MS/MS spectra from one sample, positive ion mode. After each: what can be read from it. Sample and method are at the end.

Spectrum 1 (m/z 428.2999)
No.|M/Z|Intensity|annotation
1|57.070|100|C4H9+
2|69.070|95|C5H9+
3|71.086|99|C5H11+
4|81.070|104|C6H9+
5|83.086|95|C6H11+
6|84.044|494|C4H6NO+
7|95.086|86|C7H11+
8|97.101|131|C7H13+
9|102.055|645|C4H8NO2+
10|107.085|54|C8H11+
11|109.101|96|C8H13+
12|119.085|45|C9H11+
13|121.101|53|C9H13+
14|123.117|60|C9H15+
15|130.050|780|C5H8NO3+
16|135.117|49|C10H15+
17|141.127|84|C9H17O+
18|148.060|1000|C5H10NO4+
19|245.226|66|C18H29+ (C5H13NO6 lost)
20|263.237|64|C18H31O+ (C5H11NO5 lost)
21|299.259|180|
22|382.296|87|
Annotation: C23H42NO6+; most likely C23H41NO6 as [M+H]+. No structure assigned. Likely class: Carboxylic acids and derivatives. Estimated probability 0.93. Eluted at 6.1 min.

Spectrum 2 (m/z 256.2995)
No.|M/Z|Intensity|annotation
1|57.070|126|C4H9+ (C13H29N lost)
2|63.061|28|
3|71.086|122|C5H11+ (C12H27N lost)
4|73.074|31|
5|87.939|38|
6|87.975|37|
7|119.055|34|
8|140.068|110|
9|144.175|120|C9H22N+ (C8H16 lost)
10|256.299|1000|C17H38N+ precursor
Annotation: Ion formula C17H38N+; adduct and structure open. Likely class: Organonitrogen compounds. Estimated probability 1.00. Eluted at 11.9 min.

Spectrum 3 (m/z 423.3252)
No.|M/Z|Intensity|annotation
1|81.070|162|C6H9+
2|93.070|146|C7H9+
3|95.085|248|C7H11+
4|105.070|166|C8H9+
5|107.086|189|C8H11+
6|109.101|274|C8H13+
7|119.085|551|C9H11+
8|121.101|238|C9H13+
9|133.101|284|C10H13+
10|145.101|276|C11H13+
11|147.117|204|C11H15+
12|161.133|181|C12H17+
13|163.148|260|C12H19+
14|173.132|240|C13H17+
15|175.148|421|C13H19+
16|187.148|615|C14H19+
17|189.164|1000|C14H21+
18|201.164|455|C15H21+
19|203.179|203|C15H23+
20|215.179|147|C16H23+
21|377.319|220|C28H41+ (CH2O2 lost)
22|423.324|569|C29H43O2+ precursor
Annotation: Ion formula C29H43O2+; adduct and structure open. Likely class: Prenol lipids. Estimated probability 1.00. Eluted at 7.6 min.

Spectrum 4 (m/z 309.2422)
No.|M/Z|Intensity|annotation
1|67.055|149|C5H7+
2|69.070|133|C5H9+
3|71.086|552|C5H11+
4|79.054|141|C6H7+
5|81.070|310|C6H9+
6|83.086|102|C6H11+
7|91.054|104|C7H7+
8|93.070|264|C7H9+
9|95.086|230|C7H11+
10|99.080|423|C6H11O+
11|105.070|96|C8H9+
12|107.085|193|C8H11+
13|109.101|139|C8H13+
14|121.101|277|C9H13+ (C10H20O3 lost)
15|133.101|93|C10H13+ (C9H20O3 lost)
16|135.117|353|C10H15+ (C9H18O3 lost)
17|151.112|223|C10H15O+ (C9H18O2 lost)
18|161.133|113|C12H17+ (C7H16O3 lost)
19|179.069|99|
20|179.143|1000|C12H19O+ (C7H14O2 lost)
21|251.125|111|
22|277.216|364|C18H29O2+ (CH4O lost)
Annotation: Ion formula C19H33O3+; adduct and structure open. Likely class: Fatty Acyls. Estimated probability 1.00. Eluted at 7.4 min.

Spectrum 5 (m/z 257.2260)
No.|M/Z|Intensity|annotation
1|58.066|107|
2|67.055|58|C5H7+ (C14H22 lost)
3|81.070|229|C6H9+ (C13H20 lost)
4|93.070|126|C7H9+ (C12H20 lost)
5|95.086|190|C7H11+ (C12H18 lost)
6|105.070|114|C8H9+ (C11H20 lost)
7|107.085|117|C8H11+ (C11H18 lost)
8|109.101|170|C8H13+ (C11H16 lost)
9|119.086|84|C9H11+ (C10H18 lost)
10|121.101|199|C9H13+ (C10H16 lost)
11|123.117|102|C9H15+ (C10H14 lost)
12|133.101|159|C10H13+ (C9H16 lost)
13|135.117|325|C10H15+ (C9H14 lost)
14|140.068|245|
15|145.101|71|C11H13+ (C8H16 lost)
16|147.117|364|C11H15+ (C8H14 lost)
17|149.133|280|C11H17+ (C8H12 lost)
18|161.133|425|C12H17+ (C7H12 lost)
19|175.148|253|C13H19+ (C6H10 lost)
20|201.163|141|C15H21+ (C4H8 lost)
21|215.090|59|
22|257.226|1000|C19H29+ precursor
Annotation: Ion formula C19H29+; adduct and structure open. Estimated probability 1.00. Eluted at 6.1 min.
Possible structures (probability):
Androstane-3,17-diol, CC12CCC3C(CCC4CC(O)CCC43C)C1CCC2O as [M+H-2H2O]+: 28%
Androstenol, CC12C=CCC1C1CCC3CC(O)CCC3(C)C1CC2 as [M+H-H2O]+: 15%
CC12CCCC1C1CCC3CC(O)CCC3(C)C1C(O)C2 as [M+H-2H2O]+: 6%
CC12CCCC1C1CCC3CC(O)CCC3(C)C1CC2O as [M+H-2H2O]+: 4%
not listed: 47%

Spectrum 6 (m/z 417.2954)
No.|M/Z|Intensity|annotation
1|60.045|100|C2H6NO+
2|83.086|122|C6H11+
3|95.086|78|C7H11+
4|97.101|61|C7H13+
5|106.050|278|C3H8NO3+
6|109.101|53|C8H13+
7|116.034|123|C4H6NO3+
8|135.117|91|C10H15+
9|145.061|1000|C5H9N2O3+
10|237.222|205|C16H29O+ (C5H12N2O5 lost)
11|312.253|200|C18H34NO3+ (C3H7NO3 lost)
12|338.990|66|
13|354.835|62|
14|381.273|121|
15|399.286|181|C21H39N2O5+ (H2O lost)
Annotation: C21H41N2O6+; most likely C21H40N2O6 as [M+H]+. No structure assigned. Likely class: Carboxylic acids and derivatives. Estimated probability 0.96. Eluted at 6.0 min.
Possible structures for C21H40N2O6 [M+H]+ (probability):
CCCCCCCCCCCCCC(O)CC(=O)NCC(=O)NC(CO)C(=O)O (in silico): 15%
CC(C)CCCCCCCCCCC(O)CC(=O)NCC(=O)NC(CO)C(=O)O (in silico): 6%
not listed: 79%

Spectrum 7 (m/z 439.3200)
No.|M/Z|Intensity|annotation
1|81.070|184|C6H9+
2|95.086|296|C7H11+
3|107.085|163|C8H11+
4|109.101|207|C8H13+
5|119.085|401|C9H11+
6|121.101|316|C9H13+
7|133.101|196|C10H13+
8|135.117|184|C10H15+
9|145.101|277|C11H13+
10|147.116|222|C11H15+
11|159.117|236|C12H15+
12|161.133|234|C12H17+
13|173.132|434|C13H17+
14|187.148|840|C14H19+
15|189.164|229|C14H21+
16|201.164|222|C15H21+
17|217.158|202|C15H21O+
18|219.137|190|
19|233.153|1000|
20|299.237|317|
21|393.315|413|
22|439.321|254|C29H43O3+ precursor
Annotation: Level 3: related to the [M+H-H2O]+ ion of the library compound, CC(=CCCC(C)C1CCC2(C)C3=CCC4C(C)(C)C(=O)CCC4(C)C3CCC12C)C(=O)O, with +O -CH2 (+1.9793 Da). Ion formula C29H43O3+. The formula is firmer than the structure. Eluted at 6.2 min.

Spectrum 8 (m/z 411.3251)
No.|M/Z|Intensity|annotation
1|81.070|18|C6H9+
2|83.085|14|C6H11+
3|95.086|36|C7H11+
4|105.070|15|C8H9+
5|107.085|29|C8H11+
6|109.101|24|C8H13+
7|119.086|15|C9H11+
8|121.101|20|C9H13+
9|123.041|19|
10|133.101|27|C10H13+
11|135.117|24|C10H15+
12|137.132|14|C10H17+
13|147.117|32|C11H15+
14|159.117|16|C12H15+
15|175.111|23|C12H15O+
16|189.128|28|C13H17O+
17|189.164|29|C14H21+
18|203.143|126|C14H19O+
19|209.079|15|
20|217.158|91|C15H21O+ (C13H22O lost)
21|368.273|28|
22|411.326|1000|C28H43O2+ precursor
Annotation: Ion formula C28H43O2+; adduct and structure open. Estimated probability 0.99. Eluted at 7.2 min.

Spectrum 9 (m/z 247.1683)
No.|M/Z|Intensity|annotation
1|55.979|28|
2|64.953|27|
3|80.897|27|
4|81.070|39|
5|119.086|51|C9H11+ (C7H12O2 lost)
6|124.087|554|
7|131.085|34|
8|133.101|87|C10H13+ (C6H10O2 lost)
9|145.101|108|C11H13+ (C5H10O2 lost)
10|194.054|31|
11|201.164|1000|C15H21+ (CH2O2 lost)
12|202.167|72|
13|219.174|56|C15H23O+ (CO lost)
14|224.161|32|
15|247.169|250|C16H23O2+ precursor
Annotation: Ion formula C16H23O2+; adduct and structure open. Estimated probability 1.00. Eluted at 7.2 min.

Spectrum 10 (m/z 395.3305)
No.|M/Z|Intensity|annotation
1|69.070|290|C5H9+
2|81.070|209|C6H9+
3|95.086|385|C7H11+
4|107.085|459|C8H11+
5|109.101|470|C8H13+
6|121.101|523|C9H13+
7|133.101|235|C10H13+
8|147.117|321|C11H15+
9|149.132|280|C11H17+
10|161.133|264|C12H17+
11|163.148|499|C12H19+
12|175.148|347|C13H19+
13|177.164|644|C13H21+
14|187.148|1000|C14H19+
15|189.164|476|C14H21+
16|191.143|522|C13H19O+
17|191.179|276|C14H23+
18|201.164|204|C15H21+ (C13H22O lost)
19|203.179|715|C15H23+ (C13H20O lost)
20|205.158|301|C14H21O+ (C14H22 lost)
21|377.321|270|C28H41+ (H2O lost)
22|395.330|720|C28H43O+ precursor
Annotation: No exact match. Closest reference: 17(21)-Hopen-6-one, CC(C)C1=C2CCC3(C)C(CCC4C5(C)CCCC(C)(C)C5C(=O)CC43C)C2(C)CC1 ([M+H]+ 425.3778), shifted by -30.0470 (-C2H6). Likely C28H42O, observed as [M+H]+. The formula is firmer than the structure. Eluted at 7.6 min.

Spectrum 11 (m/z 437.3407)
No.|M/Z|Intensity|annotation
1|81.070|448|C6H9+
2|95.085|644|C7H11+
3|107.085|400|C8H11+
4|109.101|732|C8H13+
5|119.086|274|C9H11+
6|121.101|309|C9H13+
7|123.117|231|C9H15+
8|135.116|306|C10H15+
9|140.034|325|
10|147.116|424|C11H15+
11|159.117|431|C12H15+
12|161.132|489|C12H17+
13|173.132|281|C13H17+
14|175.148|484|C13H19+
15|189.164|957|C14H21+
16|201.164|1000|C15H21+
17|203.179|606|C15H23+
18|215.180|512|C16H23+
19|254.772|225|
20|297.243|666|
21|303.121|236|
22|437.342|507|C30H45O2+ precursor
Annotation: Ion formula C30H45O2+; adduct and structure open. Estimated probability 1.00. Eluted at 5.7 min.

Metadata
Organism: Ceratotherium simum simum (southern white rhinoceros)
Acquired on: Q Exactive
Preparation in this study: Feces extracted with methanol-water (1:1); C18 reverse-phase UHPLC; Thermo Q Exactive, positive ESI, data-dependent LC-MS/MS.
Latitude and longitude as deposited: 32.88 N, 117.23 W
Sex: female
Extract: methanol-water (1:1)
Material: feces
Setting: zoo
Health: healthy
Method: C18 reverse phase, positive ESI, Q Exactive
Study: SD Zoo - Rhino fecal samples 2019
Tags: Rhino, fecal
